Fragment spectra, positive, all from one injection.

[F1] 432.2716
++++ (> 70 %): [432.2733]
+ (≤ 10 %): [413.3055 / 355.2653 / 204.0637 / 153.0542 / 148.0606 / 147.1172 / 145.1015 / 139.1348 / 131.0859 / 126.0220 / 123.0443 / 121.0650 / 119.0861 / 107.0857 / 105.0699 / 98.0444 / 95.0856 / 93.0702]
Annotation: The ion is C23H39NNaO5+. Another ion of the same compound would help confirm this. Elutes at 4.8 min.

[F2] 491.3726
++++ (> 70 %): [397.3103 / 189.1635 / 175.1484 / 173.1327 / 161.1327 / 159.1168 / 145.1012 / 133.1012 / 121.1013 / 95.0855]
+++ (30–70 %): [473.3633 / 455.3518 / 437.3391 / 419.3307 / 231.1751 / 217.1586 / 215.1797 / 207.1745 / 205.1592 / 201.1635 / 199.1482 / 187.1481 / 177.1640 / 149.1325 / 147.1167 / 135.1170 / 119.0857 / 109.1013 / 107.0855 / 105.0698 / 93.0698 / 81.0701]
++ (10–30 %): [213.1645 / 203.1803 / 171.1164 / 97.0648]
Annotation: Fragments: 189.1635 C14H21+, 175.1484 C13H19+, 173.1327 C13H17+, 161.1327 C12H17+, 159.1168 C12H15+, 95.0855 C7H11+. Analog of Protopanaxatriol (CC(C)=CCCC(C)(O)C1CCC2(C)C1C(O)CC1C3(C)CCC(O)C(C)(C)C3C(O)CC12C); mass difference +13.9793, +O -H2. So [M+H]+ of C30H50O5. The scaffold is a hypothesis. Elutes at 5.0 min.

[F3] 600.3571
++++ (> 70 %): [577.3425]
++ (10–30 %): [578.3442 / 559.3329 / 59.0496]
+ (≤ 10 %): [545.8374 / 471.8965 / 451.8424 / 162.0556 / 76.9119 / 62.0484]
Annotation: No annotation. Elutes at 5.3 min.

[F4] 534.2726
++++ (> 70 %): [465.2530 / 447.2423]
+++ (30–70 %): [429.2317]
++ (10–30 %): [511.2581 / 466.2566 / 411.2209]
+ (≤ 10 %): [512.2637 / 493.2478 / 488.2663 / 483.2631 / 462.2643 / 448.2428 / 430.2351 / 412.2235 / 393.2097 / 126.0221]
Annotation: Unknown. Elutes at 4.5 min.

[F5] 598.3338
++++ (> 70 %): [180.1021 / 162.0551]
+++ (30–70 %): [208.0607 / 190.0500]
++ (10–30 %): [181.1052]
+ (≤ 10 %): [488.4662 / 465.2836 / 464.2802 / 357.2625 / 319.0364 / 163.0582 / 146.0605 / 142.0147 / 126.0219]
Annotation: No confident match or formula. Elutes at 5.2 min.

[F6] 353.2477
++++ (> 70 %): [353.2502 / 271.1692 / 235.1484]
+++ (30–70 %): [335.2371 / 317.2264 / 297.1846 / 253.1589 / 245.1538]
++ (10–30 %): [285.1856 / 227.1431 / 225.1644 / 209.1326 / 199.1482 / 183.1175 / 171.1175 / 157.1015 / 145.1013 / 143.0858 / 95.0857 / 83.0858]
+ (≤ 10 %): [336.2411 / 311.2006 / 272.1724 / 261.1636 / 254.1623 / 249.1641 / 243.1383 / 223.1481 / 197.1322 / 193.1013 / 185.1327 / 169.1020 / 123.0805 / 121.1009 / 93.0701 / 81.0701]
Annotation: Unassigned. Elutes at 4.6 min.

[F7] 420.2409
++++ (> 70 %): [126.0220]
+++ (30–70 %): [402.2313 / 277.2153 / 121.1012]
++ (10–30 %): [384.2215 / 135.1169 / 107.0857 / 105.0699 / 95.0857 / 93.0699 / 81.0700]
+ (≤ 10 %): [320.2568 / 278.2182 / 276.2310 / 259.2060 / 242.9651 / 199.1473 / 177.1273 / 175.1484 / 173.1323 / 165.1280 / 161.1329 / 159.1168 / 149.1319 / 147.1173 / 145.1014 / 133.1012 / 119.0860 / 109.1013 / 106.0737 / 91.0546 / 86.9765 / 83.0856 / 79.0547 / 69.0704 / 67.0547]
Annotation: Assigned ions: 277.2153 C18H29O2+, 126.0220 C2H8NO3S+, 121.1012 C9H13+. Ion C20H38NO6S+, likely [M+H]+ of C20H37NO6S; structure open. Elutes at 5.0 min.

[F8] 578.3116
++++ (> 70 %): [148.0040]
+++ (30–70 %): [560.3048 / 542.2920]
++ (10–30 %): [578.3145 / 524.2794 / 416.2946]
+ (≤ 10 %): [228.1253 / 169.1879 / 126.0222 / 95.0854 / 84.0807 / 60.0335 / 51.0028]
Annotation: Assigned ions: 560.3048 C29H47NNaO6S+, 126.0222 C2H8NO3S+. Ion C29H49NNaO7S+, likely [M+Na]+ of C29H49NO7S; structure open. Class: Steroids and steroid derivatives. Elutes at 4.4 min.

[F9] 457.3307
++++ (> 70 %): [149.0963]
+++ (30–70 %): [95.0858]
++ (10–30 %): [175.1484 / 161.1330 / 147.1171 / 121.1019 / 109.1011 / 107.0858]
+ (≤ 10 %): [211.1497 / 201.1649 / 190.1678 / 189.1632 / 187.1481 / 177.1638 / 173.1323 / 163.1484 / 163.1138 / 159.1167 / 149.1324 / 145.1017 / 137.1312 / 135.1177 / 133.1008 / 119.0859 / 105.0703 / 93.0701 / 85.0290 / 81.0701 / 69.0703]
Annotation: The ion is C29H45O4+. Elutes at 4.9 min.

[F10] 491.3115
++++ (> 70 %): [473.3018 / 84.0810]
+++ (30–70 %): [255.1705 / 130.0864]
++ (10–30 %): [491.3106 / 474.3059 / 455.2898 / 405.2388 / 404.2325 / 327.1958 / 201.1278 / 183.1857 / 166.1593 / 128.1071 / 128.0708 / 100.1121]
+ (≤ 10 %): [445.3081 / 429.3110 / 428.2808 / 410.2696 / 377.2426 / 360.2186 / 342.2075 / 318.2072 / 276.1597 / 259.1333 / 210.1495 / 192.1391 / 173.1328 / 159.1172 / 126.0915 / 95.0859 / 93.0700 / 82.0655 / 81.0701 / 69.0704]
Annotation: Ion formula probably C27H43N2O6+. Elutes at 4.6 min.

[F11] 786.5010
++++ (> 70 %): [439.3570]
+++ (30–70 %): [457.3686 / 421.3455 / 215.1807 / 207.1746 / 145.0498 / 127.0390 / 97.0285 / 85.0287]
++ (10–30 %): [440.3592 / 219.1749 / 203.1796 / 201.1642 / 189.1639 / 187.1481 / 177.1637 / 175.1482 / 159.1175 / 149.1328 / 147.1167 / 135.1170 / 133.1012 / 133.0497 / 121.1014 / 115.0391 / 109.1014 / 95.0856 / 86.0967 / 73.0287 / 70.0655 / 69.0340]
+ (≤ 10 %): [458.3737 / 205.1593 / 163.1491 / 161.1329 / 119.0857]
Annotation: Peaks explained: 439.3570 C30H47O2+, 97.0285 C5H5O2+, 85.0287 C4H5O2+. The ion is C41H72NO13+. Class: Prenol lipids. Elutes at 4.8 min.

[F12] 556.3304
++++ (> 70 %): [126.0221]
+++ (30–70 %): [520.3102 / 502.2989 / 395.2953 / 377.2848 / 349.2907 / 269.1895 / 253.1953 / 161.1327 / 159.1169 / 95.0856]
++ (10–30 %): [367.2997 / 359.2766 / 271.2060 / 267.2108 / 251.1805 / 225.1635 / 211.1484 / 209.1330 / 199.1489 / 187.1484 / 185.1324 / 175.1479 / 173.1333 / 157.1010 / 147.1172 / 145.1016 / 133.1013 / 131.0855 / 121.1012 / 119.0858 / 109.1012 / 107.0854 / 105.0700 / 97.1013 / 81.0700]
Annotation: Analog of (((3a,7a)-3,7-dihydroxy-12-oxo-24-oxocholan-24-yl)amino)ethanesulfonic acid (CC(CCC(=O)NCCS(=O)(=O)O)C1CCC2C3C(O)CC4CC(O)CCC4(C)C3CC(=O)C12C); mass difference +42.0470, +C3H6. Likely C29H49NO7S, observed as [M+H]+. The scaffold is a hypothesis. Elutes at 4.4 min.

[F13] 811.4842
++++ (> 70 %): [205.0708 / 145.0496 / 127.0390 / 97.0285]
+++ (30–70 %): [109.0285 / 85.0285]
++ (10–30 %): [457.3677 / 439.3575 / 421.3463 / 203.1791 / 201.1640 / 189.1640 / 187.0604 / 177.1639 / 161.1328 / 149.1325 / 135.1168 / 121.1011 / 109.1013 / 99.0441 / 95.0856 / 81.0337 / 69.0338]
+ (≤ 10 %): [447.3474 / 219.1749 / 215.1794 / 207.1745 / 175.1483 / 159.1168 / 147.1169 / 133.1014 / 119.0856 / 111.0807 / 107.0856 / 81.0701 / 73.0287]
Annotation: Ion C43H71O14+, likely [M+H]+ of C43H70O14; structure open. Class: Prenol lipids. Elutes at 5.0 min.

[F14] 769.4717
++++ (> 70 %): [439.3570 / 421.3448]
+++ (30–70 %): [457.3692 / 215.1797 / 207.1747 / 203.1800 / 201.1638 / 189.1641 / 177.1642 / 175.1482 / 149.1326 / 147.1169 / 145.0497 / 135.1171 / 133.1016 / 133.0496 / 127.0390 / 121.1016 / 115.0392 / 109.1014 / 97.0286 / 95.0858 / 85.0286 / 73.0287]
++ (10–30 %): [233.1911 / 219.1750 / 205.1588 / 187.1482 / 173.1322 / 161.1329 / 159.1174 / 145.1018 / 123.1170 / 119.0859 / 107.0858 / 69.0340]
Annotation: Fragments: 439.3570 C30H47O2+, 85.0286 C4H5O2+. Ion C41H69O13+, likely [M+H]+ of C41H68O13; structure open. Class: Prenol lipids. Elutes at 4.8 min.

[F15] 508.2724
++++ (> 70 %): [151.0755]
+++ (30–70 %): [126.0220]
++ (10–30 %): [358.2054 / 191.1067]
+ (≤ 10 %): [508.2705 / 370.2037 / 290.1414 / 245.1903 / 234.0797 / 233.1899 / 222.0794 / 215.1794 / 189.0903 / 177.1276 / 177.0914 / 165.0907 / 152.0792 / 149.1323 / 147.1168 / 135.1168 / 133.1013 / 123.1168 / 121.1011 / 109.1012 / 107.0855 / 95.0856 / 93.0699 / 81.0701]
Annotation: Ion C27H42NO6S+, likely [M+H]+ of C27H41NO6S; structure open. Class: Prenol lipids. Elutes at 5.4 min.
Structure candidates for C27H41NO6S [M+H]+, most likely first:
CC(=CCCC1(C)CCc2cc(O)c(C)c(C)c2O1)CCC=C(C)CCC(=O)NCCS(=O)(=O)O (in silico), p=0.21
something else, p=0.79

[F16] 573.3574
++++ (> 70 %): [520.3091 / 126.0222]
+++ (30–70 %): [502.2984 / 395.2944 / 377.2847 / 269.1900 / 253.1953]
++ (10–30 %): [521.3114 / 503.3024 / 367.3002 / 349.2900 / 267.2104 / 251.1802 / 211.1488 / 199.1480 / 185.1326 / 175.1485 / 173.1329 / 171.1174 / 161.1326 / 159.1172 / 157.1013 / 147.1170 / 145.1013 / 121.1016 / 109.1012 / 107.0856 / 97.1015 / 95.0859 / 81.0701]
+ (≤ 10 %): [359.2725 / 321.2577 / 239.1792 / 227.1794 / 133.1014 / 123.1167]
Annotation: Ion C29H53N2O7S+, likely [M+NH4]+ of C29H49NO7S; structure open. Class: Steroids and steroid derivatives. Elutes at 4.4 min.

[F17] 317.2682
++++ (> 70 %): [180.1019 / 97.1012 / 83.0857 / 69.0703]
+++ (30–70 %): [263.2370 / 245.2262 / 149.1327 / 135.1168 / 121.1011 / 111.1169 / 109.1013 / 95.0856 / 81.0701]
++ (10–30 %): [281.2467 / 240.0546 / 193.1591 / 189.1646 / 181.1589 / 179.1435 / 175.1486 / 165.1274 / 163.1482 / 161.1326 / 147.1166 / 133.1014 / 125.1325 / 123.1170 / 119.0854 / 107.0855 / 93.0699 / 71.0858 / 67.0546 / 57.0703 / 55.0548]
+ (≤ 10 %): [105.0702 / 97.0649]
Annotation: Ion C18H37O4+, likely [M+H]+ of C18H36O4; structure open. Class: Fatty Acyls. Elutes at 5.1 min.

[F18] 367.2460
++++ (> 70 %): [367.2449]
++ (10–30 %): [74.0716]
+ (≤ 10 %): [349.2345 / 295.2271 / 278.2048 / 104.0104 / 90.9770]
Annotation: Unknown. Elutes at 4.7 min.
